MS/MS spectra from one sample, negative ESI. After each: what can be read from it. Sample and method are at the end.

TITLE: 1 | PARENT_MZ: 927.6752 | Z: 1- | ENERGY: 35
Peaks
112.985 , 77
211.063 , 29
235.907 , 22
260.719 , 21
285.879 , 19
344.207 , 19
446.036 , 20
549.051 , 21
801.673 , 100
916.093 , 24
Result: The ion is C49H97N2NaO10P-. Another ion of the same compound would help confirm this. Eluted at 9.7 min.
Peaks: 112.985 C2H2NaO4-

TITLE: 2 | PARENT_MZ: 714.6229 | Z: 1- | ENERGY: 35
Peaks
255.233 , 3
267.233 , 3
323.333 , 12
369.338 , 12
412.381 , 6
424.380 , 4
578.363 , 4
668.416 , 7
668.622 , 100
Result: Likely formula C41H83NO5 ([M+HCOO]-, ion C42H84NO7-). Class: Sphingolipids. Eluted at 9.7 min.
Peaks: 668.622 C41H82NO5-; 412.381 C25H50NO3-; 323.333 C22H43O-

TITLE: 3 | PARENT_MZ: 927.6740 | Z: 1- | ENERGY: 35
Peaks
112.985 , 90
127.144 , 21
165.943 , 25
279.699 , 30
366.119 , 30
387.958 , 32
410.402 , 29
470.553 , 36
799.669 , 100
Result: The ion is C49H97N2NaO10P-. Another ion of the same compound would help confirm this. Eluted at 9.8 min.
Peaks: 410.402 C26H52NO2-; 112.985 C2H2NaO4-

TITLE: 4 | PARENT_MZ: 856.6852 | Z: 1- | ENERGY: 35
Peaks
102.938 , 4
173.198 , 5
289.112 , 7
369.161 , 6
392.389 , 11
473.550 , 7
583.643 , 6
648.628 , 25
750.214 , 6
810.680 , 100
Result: The ion is C49H94NO10-. Class: Sphingolipids. Eluted at 9.8 min.
Peaks: 810.680 C48H92NO8-; 648.628 C42H82NO3-; 392.389 C26H50NO-; 289.112 C9H21O10-

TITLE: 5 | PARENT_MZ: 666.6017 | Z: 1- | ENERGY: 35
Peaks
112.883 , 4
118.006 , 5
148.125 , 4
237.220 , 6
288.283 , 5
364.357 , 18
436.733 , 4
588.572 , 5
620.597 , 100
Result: The ion is C41H80NO5-. Class: Sphingolipids. Eluted at 9.8 min.
Peaks: 620.597 C40H78NO3-; 588.572 C39H74NO2-; 364.357 C24H46NO-; 237.220 C16H29O-

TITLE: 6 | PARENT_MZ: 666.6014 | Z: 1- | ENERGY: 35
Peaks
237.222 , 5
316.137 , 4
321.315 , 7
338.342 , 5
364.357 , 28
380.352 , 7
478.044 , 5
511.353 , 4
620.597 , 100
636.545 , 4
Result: The ion is C41H80NO5-. Class: Sphingolipids. Eluted at 9.8 min.
Peaks: 620.597 C40H78NO3-; 380.352 C24H46NO2-; 364.357 C24H46NO-; 338.342 C22H44NO-; 321.315 C22H41O-; 237.222 C16H29O-

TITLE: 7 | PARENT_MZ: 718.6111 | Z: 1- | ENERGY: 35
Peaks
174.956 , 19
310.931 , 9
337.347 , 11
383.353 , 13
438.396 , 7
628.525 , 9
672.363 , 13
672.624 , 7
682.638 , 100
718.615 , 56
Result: Likely formula C42H85NO5 ([M+Cl]-, ion C42H85ClNO5-). Class: Sphingolipids. Eluted at 9.9 min.
Peaks: 718.615 precursor; 682.638 C42H84NO5-; 383.353 C24H47O3-; 337.347 C23H45O-

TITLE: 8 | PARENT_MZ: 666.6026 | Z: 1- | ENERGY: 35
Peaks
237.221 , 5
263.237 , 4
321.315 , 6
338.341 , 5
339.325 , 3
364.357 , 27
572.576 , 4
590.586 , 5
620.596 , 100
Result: The ion is C41H80NO5-. Class: Sphingolipids. Eluted at 9.9 min.
Peaks: 620.596 C40H78NO3-; 590.586 C39H76NO2-; 364.357 C24H46NO-; 338.341 C22H44NO-; 321.315 C22H41O-; 263.237 C18H31O-; 237.221 C16H29O-

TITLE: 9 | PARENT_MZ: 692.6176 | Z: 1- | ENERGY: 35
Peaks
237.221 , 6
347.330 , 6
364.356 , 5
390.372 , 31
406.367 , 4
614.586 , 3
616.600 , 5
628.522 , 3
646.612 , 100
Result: The ion is C43H82NO5-. Eluted at 9.9 min.
Peaks: 646.612 C42H80NO3-; 616.600 C41H78NO2-; 406.367 C26H48NO2-; 390.372 C26H48NO-; 364.356 C24H46NO-; 347.330 C24H43O-; 237.221 C16H29O-

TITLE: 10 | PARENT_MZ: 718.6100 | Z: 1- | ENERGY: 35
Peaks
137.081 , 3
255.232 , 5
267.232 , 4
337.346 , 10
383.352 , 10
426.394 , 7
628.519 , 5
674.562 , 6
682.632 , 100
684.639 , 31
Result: Likely formula C42H85NO5 ([M+Cl]-, ion C42H85ClNO5-). Class: Sphingolipids. Eluted at 9.9 min.
Peaks: 682.632 C42H84NO5-; 426.394 C26H52NO3-; 383.352 C24H47O3-; 337.346 C23H45O-; 255.232 C16H31O2-

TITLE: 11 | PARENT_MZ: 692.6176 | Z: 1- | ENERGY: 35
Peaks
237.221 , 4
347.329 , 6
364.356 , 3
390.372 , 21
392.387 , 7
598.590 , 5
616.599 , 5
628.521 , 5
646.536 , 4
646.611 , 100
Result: The ion is C43H82NO5-. Eluted at 9.9 min.
Peaks: 646.611 C42H80NO3-; 616.599 C41H78NO2-; 598.590 C41H76NO-; 392.387 C26H50NO-; 390.372 C26H48NO-; 347.329 C24H43O-

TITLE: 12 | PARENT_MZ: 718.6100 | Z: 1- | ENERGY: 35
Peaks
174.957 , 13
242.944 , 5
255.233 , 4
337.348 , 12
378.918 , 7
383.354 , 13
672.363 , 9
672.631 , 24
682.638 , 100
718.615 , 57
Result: Likely formula C42H85NO5 ([M+Cl]-, ion C42H85ClNO5-). Eluted at 10.0 min.
Peaks: 718.615 precursor; 682.638 C42H84NO5-; 337.348 C23H45O-; 255.233 C16H31O2-

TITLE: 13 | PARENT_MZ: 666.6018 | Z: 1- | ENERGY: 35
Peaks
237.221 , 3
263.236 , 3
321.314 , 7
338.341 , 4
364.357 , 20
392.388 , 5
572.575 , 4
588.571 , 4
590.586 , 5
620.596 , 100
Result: The ion is C41H80NO5-. Eluted at 10.0 min.
Peaks: 620.596 C40H78NO3-; 590.586 C39H76NO2-; 392.388 C26H50NO-; 364.357 C24H46NO-; 338.341 C22H44NO-; 321.314 C22H41O-

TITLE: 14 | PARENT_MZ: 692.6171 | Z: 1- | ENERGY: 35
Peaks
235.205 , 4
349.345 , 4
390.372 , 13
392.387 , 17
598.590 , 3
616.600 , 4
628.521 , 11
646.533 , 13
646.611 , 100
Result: The ion is C43H82NO5-. Class: Sphingolipids. Eluted at 10.0 min.
Peaks: 646.611 C42H80NO3-; 392.387 C26H50NO-; 390.372 C26H48NO-

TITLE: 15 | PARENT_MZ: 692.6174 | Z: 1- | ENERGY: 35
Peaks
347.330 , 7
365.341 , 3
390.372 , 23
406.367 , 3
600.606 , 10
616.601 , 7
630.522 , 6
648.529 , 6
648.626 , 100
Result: The ion is C43H82NO5-. Class: Sphingolipids. Eluted at 10.0 min.
Peaks: 648.626 C42H82NO3-; 616.601 C41H78NO2-; 600.606 C41H78NO-; 390.372 C26H48NO-; 347.330 C24H43O-

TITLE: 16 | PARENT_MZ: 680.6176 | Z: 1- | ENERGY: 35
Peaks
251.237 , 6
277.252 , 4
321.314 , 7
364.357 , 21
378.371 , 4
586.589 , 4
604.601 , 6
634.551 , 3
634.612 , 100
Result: The ion is C42H82NO5-. Class: Sphingolipids. Eluted at 10.1 min.
Peaks: 634.612 C41H80NO3-; 604.601 C40H78NO2-; 364.357 C24H46NO-; 321.314 C22H41O-; 251.237 C17H31O-

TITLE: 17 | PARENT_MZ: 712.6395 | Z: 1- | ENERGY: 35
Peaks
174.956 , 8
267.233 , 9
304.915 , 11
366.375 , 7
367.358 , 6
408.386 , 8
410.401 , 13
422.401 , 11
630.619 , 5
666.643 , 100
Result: Likely formula C42H85NO4 ([M+HCOO]-, ion C43H86NO6-). Class: Sphingolipids. Eluted at 10.1 min.
Peaks: 666.643 C42H84NO4-; 630.619 C42H80NO2-; 422.401 C27H52NO2-; 410.401 C26H52NO2-; 408.386 C26H50NO2-; 367.358 C24H47O2-; 366.375 C24H48NO-; 267.233 C17H31O2-

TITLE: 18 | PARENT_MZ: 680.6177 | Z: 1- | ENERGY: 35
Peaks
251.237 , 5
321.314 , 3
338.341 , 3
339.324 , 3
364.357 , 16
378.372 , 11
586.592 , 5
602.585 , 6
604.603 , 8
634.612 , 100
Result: The ion is C42H82NO5-. Eluted at 10.1 min.
Peaks: 634.612 C41H80NO3-; 604.603 C40H78NO2-; 602.585 C40H76NO2-; 586.592 C40H76NO-; 378.372 C25H48NO-; 364.357 C24H46NO-; 251.237 C17H31O-

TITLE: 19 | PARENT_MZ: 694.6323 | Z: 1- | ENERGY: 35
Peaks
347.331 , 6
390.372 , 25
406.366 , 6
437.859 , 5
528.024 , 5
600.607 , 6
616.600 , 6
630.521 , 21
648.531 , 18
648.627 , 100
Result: The ion is C43H84NO5-. Class: Sphingolipids. Eluted at 10.1 min.
Peaks: 648.627 C42H82NO3-; 616.600 C41H78NO2-; 600.607 C41H78NO-; 406.366 C26H48NO2-; 390.372 C26H48NO-; 347.331 C24H43O-

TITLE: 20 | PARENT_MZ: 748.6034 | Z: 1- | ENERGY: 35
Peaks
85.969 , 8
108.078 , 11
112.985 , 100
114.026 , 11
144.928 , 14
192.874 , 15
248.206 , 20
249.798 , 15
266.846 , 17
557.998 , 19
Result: The ion is C43H83NNaO7-. Another ion of the same compound would help confirm this. Eluted at 10.1 min.
Peaks: 112.985 C2H2NaO4-; 108.078 C5H11NNa-

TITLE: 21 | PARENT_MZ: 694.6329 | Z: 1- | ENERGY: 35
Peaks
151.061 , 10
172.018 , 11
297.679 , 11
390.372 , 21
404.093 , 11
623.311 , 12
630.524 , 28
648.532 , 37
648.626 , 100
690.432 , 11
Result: The ion is C43H84NO5-. Class: Sphingolipids. Eluted at 10.2 min.
Peaks: 648.626 C42H82NO3-; 390.372 C26H48NO-; 151.061 C5H11O5-

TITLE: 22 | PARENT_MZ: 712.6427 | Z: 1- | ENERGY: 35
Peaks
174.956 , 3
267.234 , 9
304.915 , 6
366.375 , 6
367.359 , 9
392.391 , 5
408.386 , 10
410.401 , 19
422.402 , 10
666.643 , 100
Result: Likely formula C42H85NO4 ([M+HCOO]-, ion C43H86NO6-). Class: Sphingolipids. Eluted at 10.2 min.
Peaks: 666.643 C42H84NO4-; 422.402 C27H52NO2-; 410.401 C26H52NO2-; 408.386 C26H50NO2-; 392.391 C26H50NO-; 367.359 C24H47O2-; 366.375 C24H48NO-; 267.234 C17H31O2-

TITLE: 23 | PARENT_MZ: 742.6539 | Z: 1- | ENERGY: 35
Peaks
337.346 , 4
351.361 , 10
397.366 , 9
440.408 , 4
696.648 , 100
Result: The ion is C44H88NO7-. Class: Sphingolipids. Eluted at 10.2 min.
Peaks: 696.648 C43H86NO5-; 440.408 C27H54NO3-; 397.366 C25H49O3-; 351.361 C24H47O-

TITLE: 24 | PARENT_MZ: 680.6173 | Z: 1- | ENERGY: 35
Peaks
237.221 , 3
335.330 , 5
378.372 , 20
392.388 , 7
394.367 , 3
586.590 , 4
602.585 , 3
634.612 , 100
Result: The ion is C42H82NO5-. Class: Sphingolipids. Eluted at 10.3 min.
Peaks: 634.612 C41H80NO3-; 392.388 C26H50NO-; 378.372 C25H48NO-; 335.330 C23H43O-

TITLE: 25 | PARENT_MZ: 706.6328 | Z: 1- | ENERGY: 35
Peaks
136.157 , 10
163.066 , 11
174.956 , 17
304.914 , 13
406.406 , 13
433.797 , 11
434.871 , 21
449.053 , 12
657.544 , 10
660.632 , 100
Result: Likely formula C43H83NO3 ([M+HCOO]-, ion C44H84NO5-). Eluted at 10.3 min.
Peaks: 660.632 C43H82NO3-; 406.406 C27H52NO-

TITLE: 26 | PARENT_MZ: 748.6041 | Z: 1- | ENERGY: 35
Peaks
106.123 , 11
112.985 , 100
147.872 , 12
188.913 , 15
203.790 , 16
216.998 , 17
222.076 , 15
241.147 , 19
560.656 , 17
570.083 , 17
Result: The ion is C43H83NNaO7-. Another ion of the same compound would help confirm this. Eluted at 10.3 min.
Peaks: 112.985 C2H2NaO4-

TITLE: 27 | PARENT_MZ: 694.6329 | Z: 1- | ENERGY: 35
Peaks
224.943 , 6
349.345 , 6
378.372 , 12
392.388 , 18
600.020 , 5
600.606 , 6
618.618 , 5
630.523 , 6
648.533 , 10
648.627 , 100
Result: The ion is C43H84NO5-. Class: Sphingolipids. Eluted at 10.3 min.
Peaks: 648.627 C42H82NO3-; 618.618 C41H80NO2-; 600.606 C41H78NO-; 392.388 C26H50NO-; 378.372 C25H48NO-; 349.345 C24H45O-

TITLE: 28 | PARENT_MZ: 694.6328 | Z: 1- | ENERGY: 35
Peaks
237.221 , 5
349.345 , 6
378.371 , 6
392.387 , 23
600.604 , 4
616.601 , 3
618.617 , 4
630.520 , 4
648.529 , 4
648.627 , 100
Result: The ion is C43H84NO5-. Eluted at 10.4 min.
Peaks: 648.627 C42H82NO3-; 600.604 C41H78NO-; 392.387 C26H50NO-; 378.371 C25H48NO-; 349.345 C24H45O-; 237.221 C16H29O-

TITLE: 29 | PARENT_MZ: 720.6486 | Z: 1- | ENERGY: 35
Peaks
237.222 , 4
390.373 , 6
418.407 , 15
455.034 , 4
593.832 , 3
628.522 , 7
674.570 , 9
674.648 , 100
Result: The ion is C45H86NO5-. Eluted at 10.4 min.
Peaks: 674.648 C44H84NO3-; 418.407 C28H52NO-; 390.373 C26H48NO-; 237.222 C16H29O-

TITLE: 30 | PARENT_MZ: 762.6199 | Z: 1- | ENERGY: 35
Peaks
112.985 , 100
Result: The ion is C44H85NNaO7-. Another ion of the same compound would help confirm this. Eluted at 10.5 min.
Peaks: 112.985 C2H2NaO4-

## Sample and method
Organism or sample type: Homo sapiens
Mass spectrometer: Obitrap ID-X Tribrid
Decomposition stage: Skeletonised
Material: tibial bone
Clinical group: deceased body donor
Time: 790 days post-mortem
Method: HILIC, negative ESI, metabolomics
Dataset: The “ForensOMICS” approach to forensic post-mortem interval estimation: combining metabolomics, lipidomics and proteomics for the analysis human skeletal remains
